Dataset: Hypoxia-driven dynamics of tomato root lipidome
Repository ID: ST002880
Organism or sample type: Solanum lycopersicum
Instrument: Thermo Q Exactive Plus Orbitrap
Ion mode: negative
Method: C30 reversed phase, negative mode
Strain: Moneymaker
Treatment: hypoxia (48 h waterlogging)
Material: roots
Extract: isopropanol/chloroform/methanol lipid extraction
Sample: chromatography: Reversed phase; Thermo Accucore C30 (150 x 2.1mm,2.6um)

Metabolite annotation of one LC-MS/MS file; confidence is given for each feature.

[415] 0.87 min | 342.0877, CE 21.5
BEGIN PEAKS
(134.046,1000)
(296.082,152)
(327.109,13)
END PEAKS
The ion is C12H16N5O5S-. Likely class: 5'-deoxyribonucleosides.
Annotated peaks: 296.082: C11H14N5O3S- (loss of CH2O2) | 134.046: C4H8NO4-

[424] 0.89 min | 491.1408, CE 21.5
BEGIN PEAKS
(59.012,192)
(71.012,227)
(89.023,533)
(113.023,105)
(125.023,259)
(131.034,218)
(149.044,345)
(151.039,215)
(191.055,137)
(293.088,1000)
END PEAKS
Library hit: Gaultherin; C19H26O12; [M+HCOO]-; COC(=O)c1ccccc1OC1OC(COC2OCC(O)C(O)C2O)C(O)C(O)C1O. A positional isomer or stereoisomer could give the same spectrum. Class: Organooxygen compounds.
Annotated peaks: 293.088: C11H17O9- | 191.055: C7H11O6- | 151.039: C8H7O3-

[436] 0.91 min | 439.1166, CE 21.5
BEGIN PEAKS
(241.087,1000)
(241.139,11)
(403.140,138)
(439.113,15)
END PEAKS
The ion is C21H24ClO8-.
Annotated peaks: 439.113: precursor | 403.140: C21H23O8- (loss of HCl) | 241.087: C15H13O3-

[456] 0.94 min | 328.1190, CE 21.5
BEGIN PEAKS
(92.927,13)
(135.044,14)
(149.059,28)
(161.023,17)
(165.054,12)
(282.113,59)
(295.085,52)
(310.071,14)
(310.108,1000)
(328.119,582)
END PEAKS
N-trans-Feruloyloctopamine, C18H19NO5, [M-H]-, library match (level 2). SMILES COc1cc(C=CC(=O)NCC(O)c2ccc(O)cc2)ccc1O. (Phenylpropanoids and polyketides > Cinnamic acids and derivatives).
Annotated peaks: 328.119: precursor | 310.108: C18H16NO4- (loss of H2O) | 135.044: C8H7O2-

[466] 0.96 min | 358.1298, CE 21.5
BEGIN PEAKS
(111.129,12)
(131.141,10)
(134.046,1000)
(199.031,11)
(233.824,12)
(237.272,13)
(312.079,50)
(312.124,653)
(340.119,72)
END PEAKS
The ion is C19H20NO6-. Another ion of the same compound would help confirm this.
Annotated peaks: 340.119: C19H18NO5- (loss of H2O) | 312.124: C18H18NO4- (loss of CH2O2) | 134.046: C4H8NO4-

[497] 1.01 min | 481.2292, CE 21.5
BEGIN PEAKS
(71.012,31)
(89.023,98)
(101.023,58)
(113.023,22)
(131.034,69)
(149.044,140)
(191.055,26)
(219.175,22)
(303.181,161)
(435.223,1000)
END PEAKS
The ion is C21H37O12-. Likely class: Fatty Acyls.
Annotated peaks: 435.223: C20H35O10- (loss of CH2O2) | 303.181: C15H27O6-

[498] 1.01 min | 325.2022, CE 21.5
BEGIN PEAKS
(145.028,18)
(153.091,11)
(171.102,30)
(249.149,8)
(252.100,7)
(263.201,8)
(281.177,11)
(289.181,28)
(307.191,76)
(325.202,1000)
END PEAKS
The ion is C18H29O5-.
Annotated peaks: 325.202: precursor | 307.191: C18H27O4- (loss of H2O) | 289.181: C18H25O3- (loss of 2 H2O) | 263.201: C17H27O2- (loss of CH2O3) | 249.149: C15H21O3- (loss of C3H8O2) | 171.102: C9H15O3- | 153.091: C9H13O2-

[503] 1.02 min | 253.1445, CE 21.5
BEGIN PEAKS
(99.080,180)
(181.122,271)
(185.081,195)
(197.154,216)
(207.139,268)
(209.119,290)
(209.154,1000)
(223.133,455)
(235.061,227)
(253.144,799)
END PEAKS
The ion is C14H21O4-.
Annotated peaks: 253.144: precursor | 223.133: C13H19O3- (loss of CH2O) | 209.154: C13H21O2- (loss of CO2) | 209.119: C12H17O3- (loss of C2H4O) | 207.139: C13H19O2- (loss of CH2O2) | 197.154: C12H21O2- (loss of C2O2) | 185.081: C9H13O4- (loss of C5H8) | 181.122: C11H17O2- (loss of C3H4O2)
